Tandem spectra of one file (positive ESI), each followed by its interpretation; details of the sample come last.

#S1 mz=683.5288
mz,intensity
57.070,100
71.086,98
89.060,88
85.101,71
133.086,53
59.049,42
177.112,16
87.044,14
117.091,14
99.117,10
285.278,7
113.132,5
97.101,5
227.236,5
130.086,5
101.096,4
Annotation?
Likely formula C36H74O11 ([M+H]+, ion C36H75O11+). Class: Organooxygen compounds. Confidence 0.94. tR 8.6 min.
Fragment ions: 57.070: C4H9+ | 59.049: C3H7O+ | 71.086: C5H11+ | 85.101: C6H13+ | 87.044: C4H7O2+ | 89.060: C4H9O2+ | 97.101: C7H13+ | 99.117: C7H15+ | 101.096: C6H13O+ | 113.132: C8H17+ | 117.091: C6H13O2+ | 177.112: C8H17O4+ | 227.236: C15H31O+ | 285.278: C18H37O2+
Possible structures for C36H74O11 [M+H]+ (probability): CCCCCCCCCCCCCCCCOCCOCCOCCOCCOCCOCCOCCOCCOCCOCCO: 49% | CCCCCCCCCCCCCCOCC(C)OCC(C)OCCOCCOCCOCCOCCOCCOCCOCCO (in silico): 3% | not listed: 48%

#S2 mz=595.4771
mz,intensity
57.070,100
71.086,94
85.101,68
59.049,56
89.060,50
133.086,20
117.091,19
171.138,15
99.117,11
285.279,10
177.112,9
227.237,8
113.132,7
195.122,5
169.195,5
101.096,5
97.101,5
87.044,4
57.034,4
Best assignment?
Ion formula C32H67O9+; adduct and structure open. Class: Organooxygen compounds. Confidence 1.00. tR 8.6 min.
Fragment ions: 57.034: C3H5O+ | 57.070: C4H9+ | 59.049: C3H7O+ | 71.086: C5H11+ | 85.101: C6H13+ | 87.044: C4H7O2+ | 97.101: C7H13+ | 99.117: C7H15+ | 101.096: C6H13O+ | 113.132: C8H17+ | 117.091: C6H13O2+ | 169.195: C12H25+ | 171.138: C10H19O2+ | 195.122: C8H19O5+ | 227.237: C15H31O+ | 285.279: C18H37O2+

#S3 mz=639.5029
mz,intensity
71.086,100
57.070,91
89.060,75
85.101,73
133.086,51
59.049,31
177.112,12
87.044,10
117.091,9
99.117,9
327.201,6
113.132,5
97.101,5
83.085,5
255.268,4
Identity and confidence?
Ion formula C34H71O10+; adduct and structure open. Class: Organooxygen compounds. Confidence 0.97. tR 8.7 min.
Fragment ions: 57.070: C4H9+ | 59.049: C3H7O+ | 71.086: C5H11+ | 83.085: C6H11+ | 85.101: C6H13+ | 87.044: C4H7O2+ | 97.101: C7H13+ | 99.117: C7H15+ | 113.132: C8H17+ | 117.091: C6H13O2+ | 255.268: C17H35O+ | 327.201: C14H31O8+

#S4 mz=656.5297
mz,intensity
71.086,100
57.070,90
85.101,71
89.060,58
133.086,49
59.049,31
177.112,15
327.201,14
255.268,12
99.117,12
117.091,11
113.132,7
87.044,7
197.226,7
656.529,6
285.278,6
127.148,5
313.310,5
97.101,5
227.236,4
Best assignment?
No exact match. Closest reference: Polidocanol, CCCCCCCCCCCCOCCOCCOCCOCCOCCOCCOCCOCCOCCO ([M+NH4]+ 600.4681), shifted by +56.0626 (+C4H8). Likely C34H70O10, observed as [M+NH4]+. Treat the relationship as a lead only. tR 8.8 min.
Fragment ions: 57.070: C4H9+ | 71.086: C5H11+ | 85.101: C6H13+ | 87.044: C4H7O2+ | 97.101: C7H13+ | 99.117: C7H15+ | 113.132: C8H17+ | 117.091: C6H13O2+ | 127.148: C9H19+ | 313.310: C20H41O2+ | 327.201: C14H31O8+ | 656.529: C34H74NO10+ precursor

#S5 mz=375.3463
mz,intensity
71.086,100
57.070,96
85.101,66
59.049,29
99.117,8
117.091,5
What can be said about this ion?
Likely formula C22H46O4 ([M+H]+, ion C22H47O4+). Confidence 0.99. tR 8.9 min.
Fragment ions: 57.070: C4H9+ | 59.049: C3H7O+ | 71.086: C5H11+ | 85.101: C6H13+ | 99.117: C7H15+ | 117.091: C6H13O2+
Possible structures for C22H46O4 [M+H]+ (probability): 2-[2-[2-(11-methyldodecoxy)propoxy]propoxy]propan-1-ol, CC(C)CCCCCCCCCCOC(C)COC(C)COC(C)CO: 9% | CCCCCCCCCCCCCOCC(C)OCC(C)OCC(C)O (in silico): 7% | not listed: 84%

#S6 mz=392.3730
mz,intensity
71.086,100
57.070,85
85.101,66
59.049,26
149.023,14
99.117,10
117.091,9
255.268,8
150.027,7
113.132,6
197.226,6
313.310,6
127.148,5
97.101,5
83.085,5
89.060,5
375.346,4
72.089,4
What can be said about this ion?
Likely formula C22H46O4 ([M+NH4]+, ion C22H50NO4+). Class: Organooxygen compounds. Confidence 0.93. tR 8.9 min.
Fragment ions: 57.070: C4H9+ | 59.049: C3H7O+ | 71.086: C5H11+ | 83.085: C6H11+ | 85.101: C6H13+ | 97.101: C7H13+ | 99.117: C7H15+ | 113.132: C8H17+ | 117.091: C6H13O2+ | 127.148: C9H19+ | 197.226: C14H29+ | 313.310: C20H41O2+ (C2H9NO2 lost) | 375.346: C22H47O4+ (NH3 lost)
Possible structures for C22H46O4 [M+NH4]+ (probability): CCCCCCCCCCCCCOCC(C)OCC(C)OCC(C)O (in silico): 10% | not listed: 90%

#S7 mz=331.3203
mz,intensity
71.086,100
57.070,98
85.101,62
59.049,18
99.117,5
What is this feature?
Likely formula C20H42O3 ([M+H]+, ion C20H43O3+). Confidence 0.96. tR 8.9 min.
Fragment ions: 57.070: C4H9+ | 59.049: C3H7O+ | 71.086: C5H11+ | 85.101: C6H13+ | 99.117: C7H15+

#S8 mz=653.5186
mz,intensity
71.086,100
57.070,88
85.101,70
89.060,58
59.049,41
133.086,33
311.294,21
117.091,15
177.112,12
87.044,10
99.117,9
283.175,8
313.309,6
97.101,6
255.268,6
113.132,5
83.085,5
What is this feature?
Ion formula C35H73O10+; adduct and structure open. Class: Organooxygen compounds. Confidence 0.97. tR 9.0 min.
Fragment ions: 57.070: C4H9+ | 59.049: C3H7O+ | 71.086: C5H11+ | 83.085: C6H11+ | 85.101: C6H13+ | 87.044: C4H7O2+ | 97.101: C7H13+ | 99.117: C7H15+ | 113.132: C8H17+ | 117.091: C6H13O2+ | 255.268: C17H35O+ | 283.175: C12H27O7+ | 311.294: C20H39O2+ | 313.309: C20H41O2+

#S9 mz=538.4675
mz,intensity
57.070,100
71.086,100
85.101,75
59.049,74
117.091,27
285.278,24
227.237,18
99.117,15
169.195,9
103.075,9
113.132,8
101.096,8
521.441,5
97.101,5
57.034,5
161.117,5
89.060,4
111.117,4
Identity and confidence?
Likely formula C29H60O7 ([M+NH4]+, ion C29H64NO7+). Class: Organooxygen compounds. Confidence 0.90. tR 9.0 min.
Fragment ions: 57.034: C3H5O+ | 57.070: C4H9+ | 59.049: C3H7O+ | 71.086: C5H11+ | 85.101: C6H13+ | 97.101: C7H13+ | 99.117: C7H15+ | 101.096: C6H13O+ | 103.075: C5H11O2+ | 111.117: C8H15+ | 113.132: C8H17+ | 117.091: C6H13O2+ | 161.117: C8H17O3+ | 169.195: C12H25+ | 227.237: C15H31O+ | 285.278: C18H37O2+ | 521.441: C29H61O7+ (NH3 lost)
Possible structures for C29H60O7 [M+NH4]+ (probability): CCCCCCCCCCCCCOCC(C)OCC(C)OCC(C)OCC(C)OCCOCCO: 25% | CCCCCCCCCCCCCCOCC(C)OCC(C)OCC(C)OCCOCCOCCO: 4% | CCCCCCCCCCCCCCCOCC(C)OCC(C)OCCOCCOCCOCCO: 3% | not listed: 68%

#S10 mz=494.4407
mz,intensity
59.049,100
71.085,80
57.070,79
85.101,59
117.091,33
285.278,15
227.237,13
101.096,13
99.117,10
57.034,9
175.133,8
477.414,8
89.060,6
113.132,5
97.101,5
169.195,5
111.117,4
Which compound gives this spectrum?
Likely formula C27H56O6 ([M+NH4]+, ion C27H60NO6+). Class: Organooxygen compounds. Confidence 0.99. tR 9.0 min.
Fragment ions: 57.034: C3H5O+ | 57.070: C4H9+ | 59.049: C3H7O+ | 71.085: C5H11+ | 85.101: C6H13+ | 97.101: C7H13+ | 99.117: C7H15+ | 101.096: C6H13O+ | 111.117: C8H15+ | 113.132: C8H17+ | 117.091: C6H13O2+ | 169.195: C12H25+ | 175.133: C9H19O3+ | 227.237: C15H31O+ | 477.414: C27H57O6+ (NH3 lost)
Possible structures for C27H56O6 [M+NH4]+ (probability): CCCCCCCCCCCCOCC(C)OCC(C)OCC(C)OCC(C)OCC(C)O (in silico): 19% | CCCCCCCCCCCCOC(C)COC(C)COC(C)COC(C)COC(C)CO: 12% | not listed: 69%

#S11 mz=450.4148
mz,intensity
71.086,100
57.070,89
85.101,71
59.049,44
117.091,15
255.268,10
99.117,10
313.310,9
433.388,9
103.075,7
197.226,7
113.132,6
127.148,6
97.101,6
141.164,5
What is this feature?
Likely formula C25H52O5 ([M+NH4]+, ion C25H56NO5+). Confidence 0.92. tR 9.1 min.
Fragment ions: 57.070: C4H9+ | 59.049: C3H7O+ | 71.086: C5H11+ | 85.101: C6H13+ | 97.101: C7H13+ | 99.117: C7H15+ | 103.075: C5H11O2+ | 113.132: C8H17+ | 117.091: C6H13O2+ | 127.148: C9H19+ | 141.164: C10H21+ | 197.226: C14H29+ | 433.388: C25H53O5+ (NH3 lost)
Possible structures for C25H52O5 [M+NH4]+ (probability): CCCCCCCCCCCCCOCC(C)OCC(C)OCC(C)OCC(C)O (in silico): 19% | not listed: 81%

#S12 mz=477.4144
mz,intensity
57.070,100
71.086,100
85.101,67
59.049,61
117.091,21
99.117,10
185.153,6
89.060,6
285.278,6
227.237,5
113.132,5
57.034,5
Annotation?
Likely formula C27H56O6 ([M+H]+, ion C27H57O6+). Class: Organooxygen compounds. Confidence 0.97. tR 9.2 min.
Fragment ions: 57.034: C3H5O+ | 57.070: C4H9+ | 59.049: C3H7O+ | 71.086: C5H11+ | 85.101: C6H13+ | 99.117: C7H15+ | 113.132: C8H17+ | 117.091: C6H13O2+ | 185.153: C11H21O2+ | 227.237: C15H31O+ | 285.278: C18H37O2+
Possible structures for C27H56O6 [M+H]+ (probability): CCCCCCCCCCCCOCC(C)OCC(C)OCC(C)OCC(C)OCC(C)O (in silico): 16% | CCCCCCCCCCCCOC(C)COC(C)COC(C)COC(C)COC(C)CO: 16% | not listed: 68%

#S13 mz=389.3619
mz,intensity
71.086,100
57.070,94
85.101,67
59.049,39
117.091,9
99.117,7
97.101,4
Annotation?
Likely formula C23H48O4 ([M+H]+, ion C23H49O4+). Confidence 0.99. tR 9.2 min.
Fragment ions: 57.070: C4H9+ | 59.049: C3H7O+ | 71.086: C5H11+ | 85.101: C6H13+ | 97.101: C7H13+ | 99.117: C7H15+ | 117.091: C6H13O2+
Possible structures for C23H48O4 [M+H]+ (probability): CCCCCCCCCCCCCCOCC(C)OCC(C)OCC(C)O: 18% | 2-[2-(2-tetradecoxypropoxy)propoxy]propan-1-ol, CCCCCCCCCCCCCCOC(C)COC(C)COC(C)CO: 6% | not listed: 76%

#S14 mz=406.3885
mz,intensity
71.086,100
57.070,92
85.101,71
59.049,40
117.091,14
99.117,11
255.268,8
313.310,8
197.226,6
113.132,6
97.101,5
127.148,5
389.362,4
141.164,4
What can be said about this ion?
Likely formula C23H48O4 ([M+NH4]+, ion C23H52NO4+). Confidence 0.96. tR 9.2 min.
Fragment ions: 57.070: C4H9+ | 59.049: C3H7O+ | 71.086: C5H11+ | 85.101: C6H13+ | 97.101: C7H13+ | 99.117: C7H15+ | 113.132: C8H17+ | 117.091: C6H13O2+ | 127.148: C9H19+ | 141.164: C10H21+ | 197.226: C14H29+ | 313.310: C20H41O2+ (C3H11NO2 lost) | 389.362: C23H49O4+ (NH3 lost)
Possible structures for C23H48O4 [M+NH4]+ (probability): CCCCCCCCCCCCCCOCC(C)OCC(C)OCC(C)O: 48% | 2-[2-(2-tetradecoxypropoxy)propoxy]propan-1-ol, CCCCCCCCCCCCCCOC(C)COC(C)COC(C)CO: 4% | not listed: 48%

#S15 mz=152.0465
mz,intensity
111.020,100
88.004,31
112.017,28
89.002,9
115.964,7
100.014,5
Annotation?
Unknown. tR 9.2 min.

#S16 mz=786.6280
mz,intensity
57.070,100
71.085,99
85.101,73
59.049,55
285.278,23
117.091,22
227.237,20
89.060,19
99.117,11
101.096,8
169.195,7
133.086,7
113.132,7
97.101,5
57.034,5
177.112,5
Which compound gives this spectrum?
Likely formula C41H84O12 ([M+NH4]+, ion C41H88NO12+). Class: Organooxygen compounds. Confidence 0.90. tR 9.3 min.
Fragment ions: 57.034: C3H5O+ | 57.070: C4H9+ | 59.049: C3H7O+ | 71.085: C5H11+ | 85.101: C6H13+ | 97.101: C7H13+ | 99.117: C7H15+ | 101.096: C6H13O+ | 113.132: C8H17+ | 117.091: C6H13O2+ | 169.195: C12H25+ | 227.237: C15H31O+ | 285.278: C18H37O2+
Possible structures for C41H84O12 [M+NH4]+ (probability): CCCCCCCCCCCCOCC(C)OCC(C)OCC(C)OCC(C)OCC(C)OCC(C)OCC(C)OCCOCCOCCOCCO (in silico): 9% | CCCCCCCCCCCCCCOCC(C)OCC(C)OCC(C)OCC(C)OCC(C)OCCOCCOCCOCCOCCOCCO: 7% | CCCCCCCCCCCCCOCC(C)OCC(C)OCC(C)OCC(C)OCC(C)OCC(C)OCCOCCOCCOCCOCCO: 7% | not listed: 77%

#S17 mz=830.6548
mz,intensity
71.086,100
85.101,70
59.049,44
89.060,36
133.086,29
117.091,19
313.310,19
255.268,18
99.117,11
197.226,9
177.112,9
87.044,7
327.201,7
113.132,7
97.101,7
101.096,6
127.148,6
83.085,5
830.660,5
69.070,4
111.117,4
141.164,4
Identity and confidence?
Likely formula C43H88O13 ([M+NH4]+, ion C43H92NO13+). Class: Organooxygen compounds. Confidence 0.93. tR 9.5 min.
Fragment ions: 59.049: C3H7O+ | 69.070: C5H9+ | 71.086: C5H11+ | 83.085: C6H11+ | 85.101: C6H13+ | 87.044: C4H7O2+ | 89.060: C4H9O2+ | 97.101: C7H13+ | 99.117: C7H15+ | 101.096: C6H13O+ | 111.117: C8H15+ | 113.132: C8H17+ | 117.091: C6H13O2+ | 127.148: C9H19+ | 141.164: C10H21+ | 177.112: C8H17O4+ | 197.226: C14H29+ | 255.268: C17H35O+ | 313.310: C20H41O2+ | 327.201: C14H31O8+ | 830.660: C43H92NO13+ precursor
Possible structures for C43H88O13 [M+NH4]+ (probability): CCCCCCCCCCCCCCOCC(C)OCC(C)OCC(C)OCC(C)OCC(C)OCCOCCOCCOCCOCCOCCOCCO (in silico): 17% | CCCCCCCCCCCCCOCC(C)OCC(C)OCC(C)OCC(C)OCC(C)OCC(C)OCCOCCOCCOCCOCCOCCO: 5% | not listed: 78%

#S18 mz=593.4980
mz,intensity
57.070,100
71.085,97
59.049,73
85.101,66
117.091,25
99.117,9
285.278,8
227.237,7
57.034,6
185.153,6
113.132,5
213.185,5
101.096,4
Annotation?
Ion formula C33H69O8+; adduct and structure open. Another ion of the same compound would help confirm this. Confidence 0.91. tR 9.5 min.
Fragment ions: 57.034: C3H5O+ | 57.070: C4H9+ | 59.049: C3H7O+ | 71.085: C5H11+ | 85.101: C6H13+ | 99.117: C7H15+ | 101.096: C6H13O+ | 113.132: C8H17+ | 117.091: C6H13O2+ | 185.153: C11H21O2+ | 213.185: C13H25O2+ | 227.237: C15H31O+ | 285.278: C18H37O2+

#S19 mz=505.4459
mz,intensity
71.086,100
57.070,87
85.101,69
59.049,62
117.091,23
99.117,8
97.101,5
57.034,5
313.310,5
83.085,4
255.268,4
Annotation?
Likely formula C29H60O6 ([M+H]+, ion C29H61O6+). Class: Organooxygen compounds. Confidence 0.99. tR 9.7 min.
Fragment ions: 57.034: C3H5O+ | 57.070: C4H9+ | 59.049: C3H7O+ | 71.086: C5H11+ | 83.085: C6H11+ | 85.101: C6H13+ | 97.101: C7H13+ | 99.117: C7H15+ | 117.091: C6H13O2+ | 255.268: C17H35O+ | 313.310: C20H41O2+
Possible structures for C29H60O6 [M+H]+ (probability): CCCCCCCCCCCCCCOCC(C)OCC(C)OCC(C)OCC(C)OCC(C)O (in silico): 19% | CCCCCCCCCCCCCCOC(C)COC(C)COC(C)COC(C)COC(C)CO (in silico): 4% | not listed: 77%

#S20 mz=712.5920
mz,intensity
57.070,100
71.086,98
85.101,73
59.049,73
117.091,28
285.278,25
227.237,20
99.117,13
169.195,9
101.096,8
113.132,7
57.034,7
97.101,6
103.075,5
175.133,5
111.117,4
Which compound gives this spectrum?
Likely formula C38H78O10 ([M+NH4]+, ion C38H82NO10+). Confidence 0.96. tR 9.7 min.
Fragment ions: 57.034: C3H5O+ | 57.070: C4H9+ | 59.049: C3H7O+ | 71.086: C5H11+ | 85.101: C6H13+ | 97.101: C7H13+ | 99.117: C7H15+ | 101.096: C6H13O+ | 103.075: C5H11O2+ | 111.117: C8H15+ | 113.132: C8H17+ | 117.091: C6H13O2+ | 169.195: C12H25+ | 175.133: C9H19O3+ | 227.237: C15H31O+ | 285.278: C18H37O2+
Possible structures for C38H78O10 [M+NH4]+ (probability): CCCCCCCCCCCCCCOCC(C)OCC(C)OCC(C)OCC(C)OCC(C)OCC(C)OCCOCCOCCO: 15% | not listed: 85%

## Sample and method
Source given for the study: built environment
Instrument: Q Exactive
Study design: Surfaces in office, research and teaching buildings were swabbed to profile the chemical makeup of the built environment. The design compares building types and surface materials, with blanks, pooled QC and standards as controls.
Extract: 50% ethanol
Setting: office building
Material: metal surface swab
Method: C18 positive ESI Q Exactive Plus
Surface location: water_fountain
Title: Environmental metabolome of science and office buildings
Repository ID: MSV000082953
